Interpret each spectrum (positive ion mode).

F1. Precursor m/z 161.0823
- abundant [> 50 %]: 93.0448 [C5H5N2+ (C3H4N2 lost)], 120.0557 [C6H6N3+ (C2H3N lost)], 161.0822 [C8H9N4+ (precursor)]
- less abundant [10–50 %]: 79.0293 [C4H3N2+ (C4H6N2 lost)], 95.0604 [C5H7N2+ (C3H2N2 lost)], 96.0444, 119.0604 [C7H7N2+ (CH2N2 lost)], 121.0640, 134.0712 [C7H8N3+ (HCN lost)]
- low abundance [≤ 10 %]: 80.0496, 81.0449, 92.0495 [C6H6N+ (C2H3N3 lost)], 94.0401, 94.0480, 94.0527, 105.0448 [C6H5N2+ (C2H4N2 lost)], 107.0604 [C6H7N2+ (C2H2N2 lost)], 108.0557 [C5H6N3+ (C3H3N lost)], 110.0601, 111.0553, 136.0506, 144.0556
The ion is C8H9N4+. tR 2 s.

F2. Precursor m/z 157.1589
- abundant [> 50 %]: 83.0857 [C6H11+ (C4H10O lost)]
- less abundant [10–50 %]: 97.1013 [C7H13+ (C3H8O lost)]
- low abundance [≤ 10 %]: 77.0136, 79.0544, 81.0701 [C6H9+ (C4H12O lost)], 83.0493, 84.0890, 85.0650, 89.0598, 93.0699, 95.0492, 95.0857 [C7H11+ (C3H10O lost)], 97.0650, 98.1047, 102.0914, 103.0755, 111.0807, 111.1169, 121.1014, 129.0695, 136.0504, 139.1119
Ion C10H21O+, likely [M+H]+ of C10H20O; structure open. tR 5 s.

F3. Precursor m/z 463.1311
- abundant [> 50 %]: 223.0637, 225.0430, 299.0611
- less abundant [10–50 %]: 91.0575 [C4H11S+], 167.0558, 224.0679, 226.0472, 227.0257, 285.0140, 300.0609, 301.0633, 355.0760
- low abundance [≤ 10 %]: 149.0475, 225.0644, 281.0520, 283.0345, 297.0859, 299.0306, 303.0218, 356.0780, 359.0332, 361.0281
The ion is C23H22F3N2O3S+. tR 6 s.

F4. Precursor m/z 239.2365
- abundant [> 50 %]: 81.0701 [C6H9+], 83.0857 [C6H11+], 95.0856 [C7H11+], 97.1012 [C7H13+], 109.1013 [C8H13+]
- less abundant [10–50 %]: 85.1016 [C6H13+], 93.0708 [C7H9+], 105.0336, 107.0868 [C8H11+], 111.1180 [C8H15+], 121.1013 [C9H13+], 123.1181 [C9H15+], 135.1185, 137.0977, 149.1340, 155.1076, 163.0771, 181.1249, 205.1985
- low abundance [≤ 10 %]: 133.1022, 163.1493, 223.2082
The ion is C16H31O+. Likely class: Fatty Acyls. tR 8 s.

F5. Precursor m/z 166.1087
- abundant [> 50 %]: 125.0822 [C5H9N4+ (C2H3N lost)]
- less abundant [10–50 %]: 149.0824 [C7H9N4+ (NH3 lost)], 166.1089 [C7H12N5+ (precursor)]
- low abundance [≤ 10 %]: 81.0701, 83.0241, 83.0494, 84.0558, 93.0699, 95.0493, 95.0853, 97.0284, 97.0648, 107.0855, 109.1012, 110.0715, 121.1012, 123.0801, 124.0505, 126.0861, 137.0960, 149.1327, 150.0855
The ion is C7H12N5+. tR 10 s.

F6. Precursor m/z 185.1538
- abundant [> 50 %]: 83.0857 [C6H11+], 97.1012 [C7H13+ (C4H8O2 lost)]
- less abundant [10–50 %]: 79.0549 [C6H7+], 81.0701 [C6H9+], 85.0655 [C5H9O+], 85.1023 [C6H13+], 88.0225, 93.0701 [C7H9+ (C4H12O2 lost)], 95.0856 [C7H11+ (C4H10O2 lost)], 97.0659 [C6H9O+ (C5H12O lost)], 107.0857 [C8H11+ (C3H10O2 lost)], 109.1024 [C8H13+ (C3H8O2 lost)], 111.0817 [C7H11O+ (C4H10O lost)], 111.1180 [C8H15+ (C3H6O2 lost)], 121.1012 [C9H13+ (C2H8O2 lost)], 123.1183 [C9H15+ (C2H6O2 lost)], 125.0976 [C8H13O+ (C3H8O lost)], 149.0977, 149.1328 [C11H17+ (2 H2O lost)], 185.1563
- low abundance [≤ 10 %]: 83.0496 [C5H7O+], 167.1083
Ion C11H21O2+, likely [M+H]+ of C11H20O2; structure open. tR 10 s.

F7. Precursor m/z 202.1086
- abundant [> 50 %]: 161.0825 [C8H9N4+ (C2H3N lost)], 179.0928
- less abundant [10–50 %]: 161.0961, 162.0864, 202.1086 [C10H12N5+ (precursor)]
- low abundance [≤ 10 %]: 79.0297, 93.0447, 96.0448, 114.0554, 119.0605, 120.0558 [C6H6N3+ (C4H6N2 lost)], 121.0644, 132.0555, 134.0708, 180.0965
The ion is C10H12N5+. tR 20 s.

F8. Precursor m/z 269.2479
- abundant [> 50 %]: 81.0700 [C6H9+], 83.0857 [C6H11+], 85.1013 [C6H13+], 95.0866 [C7H11+], 97.1012 [C7H13+], 109.1012 [C8H13+]
- less abundant [10–50 %]: 85.0653 [C5H9O+], 93.0707 [C7H9+], 103.0761 [C5H11O2+], 107.0864 [C8H11+], 111.1182 [C8H15+], 121.1026 [C9H13+], 123.1178 [C9H15+], 135.1183 [C10H15+], 137.1339 [C10H17+], 149.1339, 155.1446 [C10H19O+], 188.1089
- low abundance [≤ 10 %]: 82.0741, 99.0812 [C6H11O+], 244.1744, 251.2041
The ion is C17H33O2+. tR 22 s.

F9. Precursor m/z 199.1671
- abundant [> 50 %]: 83.0857 [C6H11+], 111.1169 [C8H15+ (C4H8O2 lost)]
- less abundant [10–50 %]: 81.0700 [C6H9+], 85.0655 [C5H9O+], 93.0709 [C7H9+], 95.0856 [C7H11+], 97.0659 [C6H9O+], 97.1014 [C7H13+], 100.0757, 107.0865 [C8H11+ (C4H12O2 lost)], 112.1214, 114.0552, 118.0402, 118.0525, 121.1012 [C9H13+ (C3H10O2 lost)], 136.0508, 159.0688, 163.1505
- low abundance [≤ 10 %]: 83.0500 [C5H7O+], 84.0898, 85.1018 [C6H13+], 88.0765
The ion is C12H23O2+. tR 24 s.

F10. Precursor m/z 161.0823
- abundant [> 50 %]: 93.0448 [C5H5N2+ (C3H4N2 lost)], 120.0556 [C6H6N3+ (C2H3N lost)], 161.0822 [C8H9N4+ (precursor)]
- less abundant [10–50 %]: 79.0292 [C4H3N2+ (C4H6N2 lost)], 95.0604 [C5H7N2+ (C3H2N2 lost)], 96.0444, 119.0604 [C7H7N2+ (CH2N2 lost)], 121.0640, 134.0712 [C7H8N3+ (HCN lost)]
- low abundance [≤ 10 %]: 80.0496, 81.0449, 92.0495 [C6H6N+ (C2H3N3 lost)], 94.0401 [C4H4N3+ (C4H5N lost)], 94.0479, 94.0527, 105.0447, 107.0604 [C6H7N2+ (C2H2N2 lost)], 108.0557 [C5H6N3+ (C3H3N lost)], 110.0601, 111.0553, 136.0505, 144.0554
The ion is C8H9N4+. tR 25 s.

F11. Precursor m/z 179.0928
- abundant [> 50 %]: 137.0822 [C6H9N4+ (C2H2O lost)]
- less abundant [10–50 %]: 95.0604 [C5H7N2+ (C3H4N2O lost)], 161.0823 [C8H9N4+ (H2O lost)], 179.0929 [C8H11N4O+ (precursor)]
- low abundance [≤ 10 %]: 95.0852, 96.0559, 96.0638, 110.0713, 120.0557 [C6H6N3+ (C2H5NO lost)], 138.0861, 162.0865
Ion C8H11N4O+, likely [M+H]+ of C8H10N4O; structure open. tR 26 s.

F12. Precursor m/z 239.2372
- abundant [> 50 %]: 81.0709 [C6H9+], 83.0857 [C6H11+], 95.0856 [C7H11+], 97.1013 [C7H13+], 109.1013 [C8H13+]
- less abundant [10–50 %]: 85.1013 [C6H13+], 93.0710 [C7H9+], 105.0338, 107.0866 [C8H11+], 111.0815 [C7H11O+], 111.1181 [C8H15+], 119.0862, 121.1028 [C9H13+], 123.1181 [C9H15+], 135.1167, 137.0975, 163.0778, 225.0464
- low abundance [≤ 10 %]: 149.1340, 155.1081, 181.1242, 223.2085
The ion is C16H31O+. Likely class: Fatty Acyls. tR 30 s.

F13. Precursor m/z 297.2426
- abundant [> 50 %]: 81.0700 [C6H9+], 95.0856 [C7H11+], 109.1012 [C8H13+], 279.2315 [C18H31O2+ (H2O lost)]
- less abundant [10–50 %]: 79.0544 [C6H7+], 83.0857 [C6H11+], 85.1014 [C6H13+], 93.0699 [C7H9+], 97.1013 [C7H13+], 107.0856 [C8H11+], 121.1012 [C9H13+], 123.1168 [C9H15+], 133.1012 [C10H13+], 135.1167 [C10H15+], 147.1170 [C11H15+], 149.1326 [C11H17+], 161.1325 [C12H17+], 243.2107 [C18H27+ (3 H2O lost)], 261.2208 [C18H29O+ (2 H2O lost)], 280.2351, 283.0294, 297.2416 [C18H33O3+ (precursor)]
The ion is C18H33O3+. tR 33 s.

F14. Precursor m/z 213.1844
- abundant [> 50 %]: 81.0701 [C6H9+], 95.0855 [C7H11+], 109.1013 [C8H13+], 141.0022, 195.1409
- less abundant [10–50 %]: 83.0857 [C6H11+], 84.9597, 85.0649 [C5H9O+], 88.0759, 93.0699 [C7H9+], 95.0493 [C6H7O+], 97.1012 [C7H13+], 107.0857 [C8H11+], 121.1012, 127.0754 [C7H11O2+ (C6H14 lost)], 135.1167 [C10H15+ (C3H10O2 lost)], 139.0755, 158.0277, 190.9874, 191.9717, 197.1537 [C12H21O2+ (CH4 lost)], 213.1880
Ion C13H25O2+, likely [M+H]+ of C13H24O2; structure open. tR 46 s.

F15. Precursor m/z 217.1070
- abundant [> 50 %]: 111.0441 [C6H7O2+], 155.0704 [C8H11O3+ (C2H6O2 lost)], 173.0810 [C8H13O4+ (C2H4O lost)], 217.1069 [C10H17O5+ (precursor)]
- less abundant [10–50 %]: 83.0493 [C5H7O+], 89.0598 [C4H9O2+], 95.0857 [C7H11+], 101.0598 [C5H9O2+], 129.0547 [C6H9O3+ (C4H8O2 lost)], 190.9880, 199.0965 [C10H15O4+ (H2O lost)]
- low abundance [≤ 10 %]: 81.0701 [C6H9+], 85.0650 [C5H9O+], 109.1013 [C8H13+], 131.9743, 149.9631, 156.0743, 173.9876, 174.0869, 176.9744, 177.9566, 177.9799
The ion is C10H17O5+. tR 48 s.

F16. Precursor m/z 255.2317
- abundant [> 50 %]: 81.0700 [C6H9+], 83.0865 [C6H11+], 95.0856 [C7H11+], 97.1012 [C7H13+], 109.1012 [C8H13+], 121.1013 [C9H13+]
- less abundant [10–50 %]: 85.0657 [C5H9O+], 85.1022 [C6H13+], 89.0599, 93.0710 [C7H9+], 107.0866 [C8H11+], 111.1179 [C8H15+], 123.1184 [C9H15+], 135.1185 [C10H15+], 149.1344, 163.1503, 200.9219, 213.9261, 219.2147, 237.9120, 239.1674, 255.2355
The ion is C16H31O2+. tR 50 s.

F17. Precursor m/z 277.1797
- abundant [> 50 %]: 149.0234 [C8H5O3+]
- less abundant [10–50 %]: 221.1173 [C13H17O3+ (C4H8 lost)], 235.1692 [C15H23O2+ (C2H2O lost)], 261.1847, 277.1797 [C17H25O3+ (precursor)]
- low abundance [≤ 10 %]: 95.0861, 149.1337, 157.0509, 161.0959 [C11H13O+], 165.0559, 179.1092, 194.9427, 205.1254, 222.1219, 224.9017, 233.1086, 236.1767, 237.9117, 251.1197, 253.8827, 261.1577, 262.1923
The ion is C17H25O3+. tR 63 s.

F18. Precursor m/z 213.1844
- abundant [> 50 %]: 81.0701 [C6H9+], 95.0855 [C7H11+], 109.1013 [C8H13+], 141.0005, 195.1383
- less abundant [10–50 %]: 83.0856 [C6H11+], 84.9598, 88.0760, 93.0699 [C7H9+], 95.0491 [C6H7O+], 97.0650 [C6H9O+], 97.1013 [C7H13+], 107.0854 [C8H11+], 111.0805 [C7H11O+], 121.1012, 127.0755 [C7H11O2+ (C6H14 lost)], 135.1169 [C10H15+ (C3H10O2 lost)], 139.0755, 149.1331 [C11H17+ (C2H8O2 lost)], 158.0272, 187.0307, 197.1566
Ion C13H25O2+, likely [M+H]+ of C13H24O2; structure open. tR 70 s.

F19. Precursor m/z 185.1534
- abundant [> 50 %]: 81.0700 [C6H9+], 83.0857 [C6H11+], 93.0699 [C7H9+ (C4H12O2 lost)], 95.0855 [C7H11+ (C4H10O2 lost)], 107.0855 [C8H11+ (C3H10O2 lost)], 109.1012 [C8H13+ (C3H8O2 lost)], 121.1012 [C9H13+ (C2H8O2 lost)], 123.1169 [C9H15+ (C2H6O2 lost)]
- less abundant [10–50 %]: 79.0545 [C6H7+], 85.0658 [C5H9O+], 97.0651 [C6H9O+ (C5H12O lost)], 109.0661, 123.0805 [C8H11O+ (C3H10O lost)], 123.9454, 128.9507, 133.1015 [C10H13+ (CH8O2 lost)], 149.0983, 149.1325 [C11H17+ (2 H2O lost)], 163.9403, 167.1072, 181.9507, 185.1566
Ion C11H21O2+, likely [M+H]+ of C11H20O2; structure open. tR 84 s.

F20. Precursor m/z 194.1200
- abundant [> 50 %]: 194.1175 [C11H16NO2+ (precursor)]
- less abundant [10–50 %]: 89.0598, 135.0441 [C8H7O2+ (C3H9N lost)]
- low abundance [≤ 10 %]: 79.0551 [C6H7+], 84.9598, 90.9479, 93.0698 [C7H9+], 95.0855 [C7H11+ (C4H5NO2 lost)], 107.0494 [C7H7O+ (C4H9NO lost)], 107.0714, 107.0866 [C8H11+ (C3H5NO2 lost)], 109.1011 [C8H13+ (C3H3NO2 lost)], 133.0662 [C9H9O+ (C2H7NO lost)], 133.0860, 135.1182 [C10H15+ (CHNO2 lost)], 136.0477, 136.9550, 138.0662, 149.1346, 151.0968, 176.9745, 177.9566
The ion is C11H16NO2+. tR 98 s.

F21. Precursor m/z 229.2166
- abundant [> 50 %]: 95.0856 [C7H11+], 109.1014 [C8H13+], 195.1378, 213.9232
- less abundant [10–50 %]: 81.0701 [C6H9+], 83.0856 [C6H11+], 84.9605, 85.1021 [C6H13+], 89.0597, 93.0705 [C7H9+], 99.0814 [C6H11O+], 103.0764 [C5H11O2+], 113.0606, 121.1022 [C9H13+], 129.0555, 135.1181, 147.0670, 164.9855, 210.9543, 212.9400, 213.1510, 229.2186 [C14H29O2+ (precursor)]
The ion is C14H29O2+. tR 101 s.

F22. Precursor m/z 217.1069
- abundant [> 50 %]: 111.0441 [C6H7O2+], 155.0703 [C8H11O3+ (C2H6O2 lost)], 173.0811 [C8H13O4+ (C2H4O lost)], 217.1067 [C10H17O5+ (precursor)]
- less abundant [10–50 %]: 83.0493 [C5H7O+], 89.0598 [C4H9O2+], 95.0857 [C7H11+], 101.0598 [C5H9O2+], 129.0546 [C6H9O3+ (C4H8O2 lost)], 156.0738, 174.0869, 199.0970 [C10H15O4+ (H2O lost)]
- low abundance [≤ 10 %]: 81.0708 [C6H9+], 83.0864 [C6H11+], 84.9603, 85.0657 [C5H9O+], 95.0501 [C6H7O+], 109.1024 [C8H13+], 141.0013, 172.9543, 190.9647, 191.0256
The ion is C10H17O5+. tR 103 s.

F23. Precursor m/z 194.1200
- abundant [> 50 %]: 194.1175 [C11H16NO2+ (precursor)]
- less abundant [10–50 %]: 89.0598, 135.0441 [C8H7O2+ (C3H9N lost)]
- low abundance [≤ 10 %]: 84.9598, 93.0701 [C7H9+], 95.0865 [C7H11+ (C4H5NO2 lost)], 107.0491 [C7H7O+ (C4H9NO lost)], 109.1012 [C8H13+ (C3H3NO2 lost)], 111.0816, 118.9442, 121.1025, 133.0664 [C9H9O+ (C2H7NO lost)], 133.0858, 135.1186 [C10H15+ (CHNO2 lost)], 136.0474, 136.9547, 138.0663, 148.9774, 151.0983, 176.9742, 177.0937, 177.9562
The ion is C11H16NO2+. tR 128 s.

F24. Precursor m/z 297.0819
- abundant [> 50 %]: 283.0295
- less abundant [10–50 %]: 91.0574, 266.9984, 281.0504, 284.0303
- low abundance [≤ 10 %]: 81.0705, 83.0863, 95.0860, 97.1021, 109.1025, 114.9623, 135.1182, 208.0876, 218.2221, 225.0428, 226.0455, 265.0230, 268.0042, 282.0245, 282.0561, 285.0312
Unknown. tR 131 s.

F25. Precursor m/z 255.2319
- abundant [> 50 %]: 81.0700 [C6H9+], 83.0865 [C6H11+], 89.0597, 95.0857 [C7H11+], 97.1013 [C7H13+], 109.1012 [C8H13+], 135.1184 [C10H15+], 213.9262, 219.2113 [C16H27+ (2 H2O lost)]
- less abundant [10–50 %]: 84.9608, 85.0658 [C5H9O+], 85.1013 [C6H13+], 93.0710 [C7H9+], 97.0657 [C6H9O+], 107.0855 [C8H11+], 111.0816 [C7H11O+], 121.1027 [C9H13+], 123.1183 [C9H15+], 149.1329, 200.9215, 228.9168, 237.2254
The ion is C16H31O2+. Likely class: Fatty Acyls. tR 134 s.

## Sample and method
Mass spectrometer: Q Exactive
Run type: blank
Project: hair follicles propimycin detection
